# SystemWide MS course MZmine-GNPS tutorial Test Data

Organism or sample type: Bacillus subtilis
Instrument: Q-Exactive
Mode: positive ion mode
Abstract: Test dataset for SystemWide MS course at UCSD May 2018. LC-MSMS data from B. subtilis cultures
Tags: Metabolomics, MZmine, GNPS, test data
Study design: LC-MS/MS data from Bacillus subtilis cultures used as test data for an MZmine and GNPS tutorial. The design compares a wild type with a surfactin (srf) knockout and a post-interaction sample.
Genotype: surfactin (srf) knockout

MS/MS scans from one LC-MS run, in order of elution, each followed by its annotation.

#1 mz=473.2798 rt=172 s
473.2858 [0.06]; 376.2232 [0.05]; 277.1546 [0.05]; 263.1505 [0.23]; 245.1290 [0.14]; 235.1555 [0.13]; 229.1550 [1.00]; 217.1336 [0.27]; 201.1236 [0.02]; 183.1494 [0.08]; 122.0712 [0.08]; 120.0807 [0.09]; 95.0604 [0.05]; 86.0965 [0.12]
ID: C25H37N4O5+; most likely C25H36N4O5 as [M+H]+. No structure assigned. Class: Polypeptides. (p = 0.95).
Ranked candidates for C25H36N4O5 [M+H]+: CCC(C)C(NC(=O)C1CCCN1C(=O)C(Cc1ccccc1)NC(=O)C1CCCN1)C(=O)O (in silico) (0.19); CC(C)CC(NC(=O)C1CCCN1C(=O)C(Cc1ccccc1)NC(=O)C1CCCN1)C(=O)O (in silico) (0.03); none of these (0.78)
Assigned peaks: 86.0965 = C5H12N+; 95.0604 = C5H7N2+; 120.0807 = C8H10N+; 122.0712 = C6H8N3+; 183.1494 = C10H19N2O+; 217.1336 = C13H17N2O+; 229.1550 = C11H21N2O3+; 235.1555 = C12H19N4O+; 245.1290 = C14H17N2O2+; 263.1505 = C13H19N4O2+; 277.1546 = C15H21N2O3+; 376.2232 = C20H30N3O4+ (loss of C5H7NO)

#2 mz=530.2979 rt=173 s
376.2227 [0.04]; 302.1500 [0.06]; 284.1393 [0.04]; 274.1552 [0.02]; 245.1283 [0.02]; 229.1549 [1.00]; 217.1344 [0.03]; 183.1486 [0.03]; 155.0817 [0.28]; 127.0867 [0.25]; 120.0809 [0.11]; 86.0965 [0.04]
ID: C27H40N5O6+; most likely C27H39N5O6 as [M+H]+. No structure assigned. Class: Polypeptides. (p = 0.97).
Ranked candidates for C27H39N5O6 [M+H]+: CCC(C)C(NC(=O)C1CCCN1C(=O)C(Cc1ccccc1)NC(=O)C1CCCN1C(=O)CN)C(=O)O (0.49); CC(C)CC(NC(=O)C1CCCN1C(=O)C(Cc1ccccc1)NC(=O)C1CCCN1C(=O)CN)C(=O)O (0.21); none of these (0.30)
Assigned peaks: 86.0965 = C5H12N+; 120.0809 = C8H10N+; 127.0867 = C6H11N2O+; 155.0817 = C7H11N2O2+; 229.1549 = C11H21N2O3+; 302.1500 = C16H20N3O3+; 376.2227 = C20H30N3O4+

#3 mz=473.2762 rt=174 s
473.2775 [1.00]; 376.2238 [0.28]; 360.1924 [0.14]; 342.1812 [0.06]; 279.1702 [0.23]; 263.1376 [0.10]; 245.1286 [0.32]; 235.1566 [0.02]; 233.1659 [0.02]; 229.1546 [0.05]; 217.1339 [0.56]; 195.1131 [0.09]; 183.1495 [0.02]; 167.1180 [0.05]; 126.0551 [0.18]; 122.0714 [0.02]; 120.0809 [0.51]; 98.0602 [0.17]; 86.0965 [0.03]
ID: C25H37N4O5+; most likely C25H36N4O5 as [M+H]+. No structure assigned. Class: Polypeptides. (p = 0.95).
Ranked candidates for C25H36N4O5 [M+H]+: CC(C)CC(NC(=O)C(Cc1ccccc1)NC(=O)C1CCCN1C(=O)C1CCCN1)C(=O)O (in silico) (0.16); CCC(C)C(NC(=O)C(Cc1ccccc1)NC(=O)C1CCCN1C(=O)C1CCCN1)C(=O)O (in silico) (0.07); none of these (0.77)
Assigned peaks: 86.0965 = C5H12N+; 98.0602 = C5H8NO+; 120.0809 = C8H10N+; 126.0551 = C6H8NO2+; 167.1180 = C9H15N2O+; 195.1131 = C10H15N2O2+; 217.1339 = C13H17N2O+; 229.1546 = C11H21N2O3+; 245.1286 = C14H17N2O2+; 279.1702 = C15H23N2O3+; 342.1812 = C19H24N3O3+; 360.1924 = C19H26N3O4+; 376.2238 = C20H30N3O4+ (loss of C5H7NO); 473.2775 = C25H37N4O5+ (precursor)

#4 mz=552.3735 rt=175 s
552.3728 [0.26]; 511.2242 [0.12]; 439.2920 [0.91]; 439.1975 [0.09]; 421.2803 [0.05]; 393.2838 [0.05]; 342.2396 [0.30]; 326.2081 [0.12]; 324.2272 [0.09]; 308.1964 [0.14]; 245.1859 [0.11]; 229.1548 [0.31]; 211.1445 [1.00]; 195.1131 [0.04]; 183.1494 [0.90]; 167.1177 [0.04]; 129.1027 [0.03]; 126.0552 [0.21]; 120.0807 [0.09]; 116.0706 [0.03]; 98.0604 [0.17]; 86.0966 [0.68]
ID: C28H50N5O6+; most likely C28H49N5O6 as [M+H]+. No structure assigned. (p = 0.93).
Assigned peaks: 86.0966 = C5H12N+; 98.0604 = C5H8NO+; 120.0807 = C8H10N+; 126.0552 = C6H8NO2+; 167.1177 = C9H15N2O+; 183.1494 = C10H19N2O+; 211.1445 = C11H19N2O2+; 229.1548 = C11H21N2O3+; 245.1859 = C12H25N2O3+; 308.1964 = C16H26N3O3+; 324.2272 = C17H30N3O3+; 326.2081 = C16H28N3O4+; 342.2396 = C17H32N3O4+; 421.2803 = C22H37N4O4+; 439.2920 = C22H39N4O5+; 552.3728 = C28H50N5O6+ (precursor)

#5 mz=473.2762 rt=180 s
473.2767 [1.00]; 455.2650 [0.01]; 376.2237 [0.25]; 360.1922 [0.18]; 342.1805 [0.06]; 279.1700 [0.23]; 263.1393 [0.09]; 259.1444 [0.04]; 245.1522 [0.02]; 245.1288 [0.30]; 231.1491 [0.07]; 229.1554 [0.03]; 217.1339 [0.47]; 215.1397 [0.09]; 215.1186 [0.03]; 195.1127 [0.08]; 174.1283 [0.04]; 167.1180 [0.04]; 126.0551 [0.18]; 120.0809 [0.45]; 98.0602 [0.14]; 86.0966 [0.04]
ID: C25H37N4O5+; most likely C25H36N4O5 as [M+H]+. No structure assigned. (p = 0.99).
Ranked candidates for C25H36N4O5 [M+H]+: CC(C)CC(NC(=O)C(Cc1ccccc1)NC(=O)C1CCCN1C(=O)C1CCCN1)C(=O)O (in silico) (0.09); CCC(C)C(NC(=O)C(Cc1ccccc1)NC(=O)C1CCCN1C(=O)C1CCCN1)C(=O)O (in silico) (0.06); none of these (0.85)
Assigned peaks: 86.0966 = C5H12N+; 98.0602 = C5H8NO+; 120.0809 = C8H10N+; 126.0551 = C6H8NO2+; 167.1180 = C9H15N2O+; 174.1283 = C12H16N+; 195.1127 = C10H15N2O2+; 215.1186 = C13H15N2O+; 215.1397 = C10H19N2O3+; 217.1339 = C13H17N2O+; 229.1554 = C11H21N2O3+; 231.1491 = C14H19N2O+; 245.1288 = C14H17N2O2+; 259.1444 = C15H19N2O2+; 263.1393 = C14H19N2O3+; 279.1700 = C15H23N2O3+; 342.1805 = C19H24N3O3+; 360.1922 = C19H26N3O4+; 376.2237 = C20H30N3O4+ (loss of C5H7NO); 473.2767 = C25H37N4O5+ (precursor)

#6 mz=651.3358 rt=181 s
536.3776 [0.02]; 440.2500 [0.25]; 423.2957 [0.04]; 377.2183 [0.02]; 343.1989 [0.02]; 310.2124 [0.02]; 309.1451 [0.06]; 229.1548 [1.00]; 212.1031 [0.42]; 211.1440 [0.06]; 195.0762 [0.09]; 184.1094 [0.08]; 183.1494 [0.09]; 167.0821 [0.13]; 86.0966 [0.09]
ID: C30H47N6O10+; most likely C30H46N6O10 as [M+H]+. No structure assigned. (p = 0.97).
Assigned peaks: 86.0966 = C5H12N+; 167.0821 = C8H11N2O2+; 183.1494 = C10H19N2O+; 195.0762 = C9H11N2O3+; 211.1440 = C11H19N2O2+; 212.1031 = C9H14N3O3+; 229.1548 = C11H21N2O3+

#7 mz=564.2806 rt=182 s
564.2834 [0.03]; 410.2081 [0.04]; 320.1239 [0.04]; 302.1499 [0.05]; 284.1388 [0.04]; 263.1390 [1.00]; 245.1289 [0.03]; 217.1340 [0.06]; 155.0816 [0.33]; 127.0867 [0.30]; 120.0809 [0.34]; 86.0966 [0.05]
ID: C30H38N5O6+; most likely C30H37N5O6 as [M+H]+. No structure assigned. Class: Polypeptides. (p = 0.98).
Ranked candidates for C30H37N5O6 [M+H]+: NCC(=O)N1CCCC1C(=O)NC(Cc1ccccc1)C(=O)N1CCCC1C(=O)NC(Cc1ccccc1)C(=O)O (in silico) (0.22); none of these (0.78)
Assigned peaks: 86.0966 = C5H12N+; 120.0809 = C8H10N+; 127.0867 = C6H11N2O+; 155.0816 = C7H11N2O2+; 217.1340 = C13H17N2O+; 263.1390 = C14H19N2O3+; 284.1388 = C16H18N3O2+; 302.1499 = C16H20N3O3+; 320.1239 = C15H18N3O5+; 564.2834 = C30H38N5O6+ (precursor)

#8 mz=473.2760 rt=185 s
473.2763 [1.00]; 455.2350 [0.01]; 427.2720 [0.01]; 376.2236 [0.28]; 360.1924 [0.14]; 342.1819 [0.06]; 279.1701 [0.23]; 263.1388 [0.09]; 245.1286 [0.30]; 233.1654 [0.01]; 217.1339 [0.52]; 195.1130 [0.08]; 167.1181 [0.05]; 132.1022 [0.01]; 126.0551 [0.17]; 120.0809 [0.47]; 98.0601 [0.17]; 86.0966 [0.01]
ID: C25H37N4O5+; most likely C25H36N4O5 as [M+H]+. No structure assigned. Class: Polypeptides. (p = 0.98).
Ranked candidates for C25H36N4O5 [M+H]+: CCC(C)C(NC(=O)C(Cc1ccccc1)NC(=O)C1CCCN1C(=O)C1CCCN1)C(=O)O (in silico) (0.06); CC(C)CC(NC(=O)C(Cc1ccccc1)NC(=O)C1CCCN1C(=O)C1CCCN1)C(=O)O (in silico) (0.05); none of these (0.89)
Assigned peaks: 98.0601 = C5H8NO+; 120.0809 = C8H10N+; 126.0551 = C6H8NO2+; 167.1181 = C9H15N2O+; 195.1130 = C10H15N2O2+; 217.1339 = C13H17N2O+; 245.1286 = C14H17N2O2+; 263.1388 = C14H19N2O3+; 279.1701 = C15H23N2O3+; 342.1819 = C19H24N3O3+; 360.1924 = C19H26N3O4+; 376.2236 = C20H30N3O4+ (loss of C5H7NO); 473.2763 = C25H37N4O5+ (precursor)

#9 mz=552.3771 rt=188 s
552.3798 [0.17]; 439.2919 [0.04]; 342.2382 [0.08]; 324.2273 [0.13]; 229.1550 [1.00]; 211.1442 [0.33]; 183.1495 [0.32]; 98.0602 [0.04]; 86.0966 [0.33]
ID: C28H50N5O6+; most likely C28H49N5O6 as [M+H]+. No structure assigned. Class: Carboxylic acids and derivatives. (p = 1.00).
Ranked candidates for C28H49N5O6 [M+H]+: CC(C)CC(N)C(=O)N1CCCC1C(=O)NC(CC(C)C)C(=O)N1CCCC1C(=O)NC(CC(C)C)C(=O)O (0.33); CCC(C)C(N)C(=O)N1CCCC1C(=O)NC(C(=O)N1CCCC1C(=O)NC(C(=O)O)C(C)CC)C(C)CC (in silico) (0.10); none of these (0.57)
Assigned peaks: 86.0966 = C5H12N+; 98.0602 = C5H8NO+; 183.1495 = C10H19N2O+; 211.1442 = C11H19N2O2+; 229.1550 = C11H21N2O3+; 324.2273 = C17H30N3O3+; 342.2382 = C17H32N3O4+; 552.3798 = C28H50N5O6+ (precursor)

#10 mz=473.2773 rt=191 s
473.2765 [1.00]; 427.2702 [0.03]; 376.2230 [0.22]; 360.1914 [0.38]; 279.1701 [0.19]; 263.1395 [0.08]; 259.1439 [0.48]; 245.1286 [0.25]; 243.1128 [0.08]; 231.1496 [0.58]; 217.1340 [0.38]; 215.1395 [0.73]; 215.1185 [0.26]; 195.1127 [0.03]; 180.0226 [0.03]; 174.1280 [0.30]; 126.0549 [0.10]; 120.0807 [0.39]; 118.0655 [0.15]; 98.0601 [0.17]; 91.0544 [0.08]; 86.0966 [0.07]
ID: C25H37N4O5+; most likely C25H36N4O5 as [M+H]+. No structure assigned. Class: Polypeptides. (p = 0.96).
Ranked candidates for C25H36N4O5 [M+H]+: CC(C)CC(NC(=O)C(Cc1ccccc1)NC(=O)C1CCCN1C(=O)C1CCCN1)C(=O)O (in silico) (0.09); CCC(C)C(NC(=O)C(Cc1ccccc1)NC(=O)C1CCCN1C(=O)C1CCCN1)C(=O)O (in silico) (0.06); none of these (0.85)
Assigned peaks: 86.0966 = C5H12N+; 91.0544 = C7H7+; 98.0601 = C5H8NO+; 118.0655 = C8H8N+; 120.0807 = C8H10N+; 126.0549 = C6H8NO2+; 174.1280 = C12H16N+; 195.1127 = C10H15N2O2+; 215.1185 = C13H15N2O+; 215.1395 = C10H19N2O3+; 217.1340 = C13H17N2O+; 231.1496 = C14H19N2O+; 243.1128 = C14H15N2O2+; 245.1286 = C14H17N2O2+; 259.1439 = C15H19N2O2+; 263.1395 = C14H19N2O3+; 279.1701 = C15H23N2O3+; 360.1914 = C19H26N3O4+; 376.2230 = C20H30N3O4+ (loss of C5H7NO); 473.2765 = C25H37N4O5+ (precursor)

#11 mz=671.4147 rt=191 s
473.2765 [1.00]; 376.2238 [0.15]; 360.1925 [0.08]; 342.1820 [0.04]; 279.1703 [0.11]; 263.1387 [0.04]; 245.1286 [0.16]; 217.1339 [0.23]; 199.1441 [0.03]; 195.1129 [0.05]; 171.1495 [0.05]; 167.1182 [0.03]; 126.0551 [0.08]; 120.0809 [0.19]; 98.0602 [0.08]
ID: C35H55N6O7+; most likely C35H54N6O7 as [M+H]+. No structure assigned. Class: Polypeptides. (p = 1.00).
Ranked candidates for C35H54N6O7 [M+H]+: CC(C)CC(NC(=O)C(Cc1ccccc1)NC(=O)C1CCCN1C(=O)C1CCCN1C(=O)C(NC(=O)C(N)C(C)C)C(C)C)C(=O)O (0.47); CCC(C)C(NC(=O)C(Cc1ccccc1)NC(=O)C1CCCN1C(=O)C1CCCN1C(=O)C(NC(=O)C(N)C(C)C)C(C)C)C(=O)O (in silico) (0.03); none of these (0.50)
Assigned peaks: 98.0602 = C5H8NO+; 120.0809 = C8H10N+; 126.0551 = C6H8NO2+; 171.1495 = C9H19N2O+; 195.1129 = C10H15N2O2+; 217.1339 = C13H17N2O+; 245.1286 = C14H17N2O2+; 263.1387 = C14H19N2O3+; 279.1703 = C15H23N2O3+; 360.1925 = C19H26N3O4+; 376.2238 = C20H30N3O4+; 473.2765 = C25H37N4O5+

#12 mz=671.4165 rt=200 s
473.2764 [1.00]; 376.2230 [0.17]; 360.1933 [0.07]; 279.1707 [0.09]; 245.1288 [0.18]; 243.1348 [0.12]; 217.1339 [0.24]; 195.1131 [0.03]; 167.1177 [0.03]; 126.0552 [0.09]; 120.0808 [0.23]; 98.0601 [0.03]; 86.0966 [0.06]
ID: C35H55N6O7+; most likely C35H54N6O7 as [M+H]+. No structure assigned. Class: Polypeptides. (p = 0.99).
Ranked candidates for C35H54N6O7 [M+H]+: CC(C)CC(NC(=O)C(Cc1ccccc1)NC(=O)C1CCCN1C(=O)C1CCCN1C(=O)C(NC(=O)C(N)C(C)C)C(C)C)C(=O)O (0.47); CCC(C)C(NC(=O)C(Cc1ccccc1)NC(=O)C1CCCN1C(=O)C1CCCN1C(=O)C(NC(=O)C(N)C(C)C)C(C)C)C(=O)O (in silico) (0.03); none of these (0.50)
Assigned peaks: 86.0966 = C5H12N+; 120.0808 = C8H10N+; 126.0552 = C6H8NO2+; 217.1339 = C13H17N2O+; 245.1288 = C14H17N2O2+; 279.1707 = C15H23N2O3+; 376.2230 = C20H30N3O4+; 473.2764 = C25H37N4O5+

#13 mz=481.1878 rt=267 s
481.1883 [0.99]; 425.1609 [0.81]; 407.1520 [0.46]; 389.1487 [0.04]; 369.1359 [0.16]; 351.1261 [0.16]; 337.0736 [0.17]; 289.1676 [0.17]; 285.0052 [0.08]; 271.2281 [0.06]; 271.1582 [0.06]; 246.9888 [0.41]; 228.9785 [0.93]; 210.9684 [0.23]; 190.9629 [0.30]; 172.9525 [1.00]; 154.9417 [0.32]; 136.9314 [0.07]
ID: Unassigned.

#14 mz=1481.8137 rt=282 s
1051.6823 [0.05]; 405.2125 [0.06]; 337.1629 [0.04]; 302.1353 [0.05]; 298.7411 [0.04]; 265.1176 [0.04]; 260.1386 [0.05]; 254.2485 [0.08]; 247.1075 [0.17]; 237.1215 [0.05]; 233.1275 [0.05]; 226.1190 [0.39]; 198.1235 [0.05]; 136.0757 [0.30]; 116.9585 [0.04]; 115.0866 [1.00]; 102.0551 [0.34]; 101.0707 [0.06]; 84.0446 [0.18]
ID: Ion formula C72H113N12O21+; adduct and structure open. This ion alone may not settle the call. (p = 0.90).
Assigned peaks: 84.0446 = C4H6NO+; 101.0707 = C4H9N2O+; 102.0551 = C4H8NO2+; 115.0866 = C5H11N2O+; 136.0757 = C8H10NO+; 198.1235 = C9H16N3O2+; 226.1190 = C10H16N3O3+; 237.1215 = C8H13N8O+; 247.1075 = C13H15N2O3+; 254.2485 = C16H32NO+; 260.1386 = C14H18N3O2+; 265.1176 = C13H17N2O4+

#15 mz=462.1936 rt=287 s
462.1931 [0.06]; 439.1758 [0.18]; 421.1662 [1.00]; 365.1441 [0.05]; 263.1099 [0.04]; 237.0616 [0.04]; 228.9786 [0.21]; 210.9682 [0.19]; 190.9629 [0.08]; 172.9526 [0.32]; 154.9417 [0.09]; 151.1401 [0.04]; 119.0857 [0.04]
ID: No confident match or formula.

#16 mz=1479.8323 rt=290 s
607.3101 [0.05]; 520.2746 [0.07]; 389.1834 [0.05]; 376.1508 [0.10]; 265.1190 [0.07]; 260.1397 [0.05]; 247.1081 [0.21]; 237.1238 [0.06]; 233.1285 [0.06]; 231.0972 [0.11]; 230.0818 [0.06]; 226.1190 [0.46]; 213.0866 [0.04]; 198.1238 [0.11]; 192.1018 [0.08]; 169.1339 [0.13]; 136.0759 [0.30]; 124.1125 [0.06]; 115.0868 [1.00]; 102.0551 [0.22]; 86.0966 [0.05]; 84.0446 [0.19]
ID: Ion formula C73H115N12O20+; adduct and structure open. Class: Peptidomimetics. (p = 0.97).
Assigned peaks: 84.0446 = C4H6NO+; 86.0966 = C5H12N+; 102.0551 = C4H8NO2+; 115.0868 = C5H11N2O+; 124.1125 = C8H14N+; 136.0759 = C8H10NO+; 169.1339 = C9H17N2O+; 192.1018 = C11H14NO2+; 198.1238 = C9H16N3O2+; 213.0866 = C9H13N2O4+; 226.1190 = C10H16N3O3+; 230.0818 = C13H12NO3+; 231.0972 = C9H15N2O5+; 233.1285 = C13H17N2O2+; 237.1238 = C12H17N2O3+; 247.1081 = C13H15N2O3+; 260.1397 = C14H18N3O2+

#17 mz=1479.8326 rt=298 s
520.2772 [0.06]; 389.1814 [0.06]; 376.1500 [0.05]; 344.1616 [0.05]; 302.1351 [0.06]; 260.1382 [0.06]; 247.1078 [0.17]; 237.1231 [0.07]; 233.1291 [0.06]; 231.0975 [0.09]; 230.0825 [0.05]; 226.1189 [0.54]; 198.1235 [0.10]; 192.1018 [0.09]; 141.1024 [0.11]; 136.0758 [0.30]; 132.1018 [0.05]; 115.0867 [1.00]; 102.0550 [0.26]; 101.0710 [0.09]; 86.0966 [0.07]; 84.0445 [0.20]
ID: Ion formula C73H115N12O20+; adduct and structure open. Class: Peptidomimetics. (p = 0.97).
Assigned peaks: 84.0445 = C4H6NO+; 86.0966 = C5H12N+; 101.0710 = C4H9N2O+; 102.0550 = C4H8NO2+; 115.0867 = C5H11N2O+; 132.1018 = C6H14NO2+; 136.0758 = C8H10NO+; 141.1024 = C7H13N2O+; 192.1018 = C11H14NO2+; 198.1235 = C9H16N3O2+; 226.1189 = C10H16N3O3+; 230.0825 = C13H12NO3+; 231.0975 = C9H15N2O5+; 233.1291 = C13H17N2O2+; 237.1231 = C12H17N2O3+; 247.1078 = C13H15N2O3+

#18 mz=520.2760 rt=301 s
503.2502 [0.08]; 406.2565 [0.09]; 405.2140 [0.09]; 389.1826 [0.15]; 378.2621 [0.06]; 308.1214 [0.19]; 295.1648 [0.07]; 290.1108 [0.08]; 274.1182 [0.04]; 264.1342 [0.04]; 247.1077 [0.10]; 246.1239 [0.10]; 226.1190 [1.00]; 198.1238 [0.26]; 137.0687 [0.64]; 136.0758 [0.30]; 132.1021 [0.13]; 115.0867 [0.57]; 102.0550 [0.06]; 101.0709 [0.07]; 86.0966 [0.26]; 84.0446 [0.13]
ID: C25H38N5O7+; most likely C25H37N5O7 as [M+H]+. No structure assigned. Class: Polypeptides. (p = 0.97).
Assigned peaks: 84.0446 = C4H6NO+; 86.0966 = C5H12N+; 101.0709 = C4H9N2O+; 102.0550 = C4H8NO2+; 115.0867 = C5H11N2O+; 132.1021 = C6H14NO2+; 136.0758 = C8H10NO+; 198.1238 = C9H16N3O2+; 226.1190 = C10H16N3O3+; 246.1239 = C13H16N3O2+; 247.1077 = C13H15N2O3+; 264.1342 = C13H18N3O3+; 274.1182 = C14H16N3O3+; 290.1108 = C9H16N5O6+; 295.1648 = C15H23N2O4+; 308.1214 = C9H18N5O7+; 389.1826 = C19H25N4O5+; 405.2140 = C20H29N4O5+; 503.2502 = C25H35N4O7+ (loss of NH3)

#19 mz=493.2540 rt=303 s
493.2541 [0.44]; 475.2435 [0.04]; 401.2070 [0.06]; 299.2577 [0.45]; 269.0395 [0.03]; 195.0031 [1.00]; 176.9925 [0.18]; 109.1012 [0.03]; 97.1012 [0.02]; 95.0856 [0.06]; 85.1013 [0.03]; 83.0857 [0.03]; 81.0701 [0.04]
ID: [M+Na]+ of LPG 15:0, C21H43O9P. (p = 0.94).
Assigned peaks: 81.0701 = C6H9+; 95.0856 = C7H11+; 176.9925 = C3H7NaO5P+; 195.0031 = C3H9NaO6P+; 299.2577 = C18H35O3+; 475.2435 = C21H41NaO8P+ (loss of H2O); 493.2541 = C21H43NaO9P+ (precursor)

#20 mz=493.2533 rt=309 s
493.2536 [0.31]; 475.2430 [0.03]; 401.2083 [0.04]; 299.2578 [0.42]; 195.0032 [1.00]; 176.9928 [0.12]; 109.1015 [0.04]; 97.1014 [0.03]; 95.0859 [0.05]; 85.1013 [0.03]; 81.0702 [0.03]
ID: [M+Na]+ of LPG 15:0, C21H43O9P. (p = 0.94).
Assigned peaks: 95.0859 = C7H11+; 109.1015 = C8H13+; 176.9928 = C3H7NaO5P+; 195.0032 = C3H9NaO6P+; 299.2578 = C18H35O3+; 493.2536 = C21H43NaO9P+ (precursor)

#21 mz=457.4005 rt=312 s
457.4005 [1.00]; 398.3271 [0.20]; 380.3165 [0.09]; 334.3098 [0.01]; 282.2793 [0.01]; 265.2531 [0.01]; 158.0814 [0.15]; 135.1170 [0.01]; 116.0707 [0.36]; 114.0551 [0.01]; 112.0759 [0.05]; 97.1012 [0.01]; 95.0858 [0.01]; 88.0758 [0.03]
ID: Ion formula C26H53N2O4+; adduct and structure open. (p = 0.99).
Assigned peaks: 88.0758 = C4H10NO+; 112.0759 = C6H10NO+; 116.0707 = C5H10NO2+; 158.0814 = C7H12NO3+; 380.3165 = C23H42NO3+ (loss of C3H11NO); 398.3271 = C23H44NO4+ (loss of C3H9N); 457.4005 = C26H53N2O4+ (precursor)

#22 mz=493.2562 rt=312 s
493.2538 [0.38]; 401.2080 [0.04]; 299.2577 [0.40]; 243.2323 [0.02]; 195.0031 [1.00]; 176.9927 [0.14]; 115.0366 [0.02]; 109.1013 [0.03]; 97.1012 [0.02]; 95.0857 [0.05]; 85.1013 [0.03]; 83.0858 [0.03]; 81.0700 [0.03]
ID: [M+Na]+ of LPG 15:0, C21H43O9P. (p = 0.94).
Assigned peaks: 95.0857 = C7H11+; 176.9927 = C3H7NaO5P+; 195.0031 = C3H9NaO6P+; 299.2577 = C18H35O3+; 493.2538 = C21H43NaO9P+ (precursor)

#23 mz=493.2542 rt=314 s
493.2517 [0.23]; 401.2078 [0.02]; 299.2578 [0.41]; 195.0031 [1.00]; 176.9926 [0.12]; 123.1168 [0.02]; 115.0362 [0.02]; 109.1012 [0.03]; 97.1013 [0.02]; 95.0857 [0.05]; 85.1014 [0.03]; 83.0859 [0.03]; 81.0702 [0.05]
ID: [M+Na]+ of LPG 15:0, C21H43O9P. (p = 0.93).
Assigned peaks: 81.0702 = C6H9+; 95.0857 = C7H11+; 176.9926 = C3H7NaO5P+; 195.0031 = C3H9NaO6P+; 299.2578 = C18H35O3+; 493.2517 = C21H43NaO9P+ (precursor)

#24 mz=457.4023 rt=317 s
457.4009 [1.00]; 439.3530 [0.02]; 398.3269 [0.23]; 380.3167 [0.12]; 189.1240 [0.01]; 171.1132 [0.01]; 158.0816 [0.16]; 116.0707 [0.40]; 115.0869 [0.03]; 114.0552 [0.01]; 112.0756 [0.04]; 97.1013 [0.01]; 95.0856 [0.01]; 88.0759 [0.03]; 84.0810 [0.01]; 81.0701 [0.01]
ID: Ion formula C26H53N2O4+; adduct and structure open. (p = 0.99).
Assigned peaks: 88.0759 = C4H10NO+; 112.0756 = C6H10NO+; 115.0869 = C5H11N2O+; 116.0707 = C5H10NO2+; 158.0816 = C7H12NO3+; 380.3167 = C23H42NO3+ (loss of C3H11NO); 398.3269 = C23H44NO4+ (loss of C3H9N); 457.4009 = C26H53N2O4+ (precursor)

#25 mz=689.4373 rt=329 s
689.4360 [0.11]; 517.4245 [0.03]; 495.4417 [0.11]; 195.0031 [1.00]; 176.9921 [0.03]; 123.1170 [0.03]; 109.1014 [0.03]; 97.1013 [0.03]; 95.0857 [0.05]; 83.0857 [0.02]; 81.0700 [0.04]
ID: C34H67NaO10P+; most likely C34H67O10P as [M+Na]+. No structure assigned. Class: Glycerophospholipids. (p = 0.99).
Assigned peaks: 81.0700 = C6H9+; 95.0857 = C7H11+; 195.0031 = C3H9NaO6P+; 495.4417 = C31H59O4+; 689.4360 = C34H67NaO10P+ (precursor)
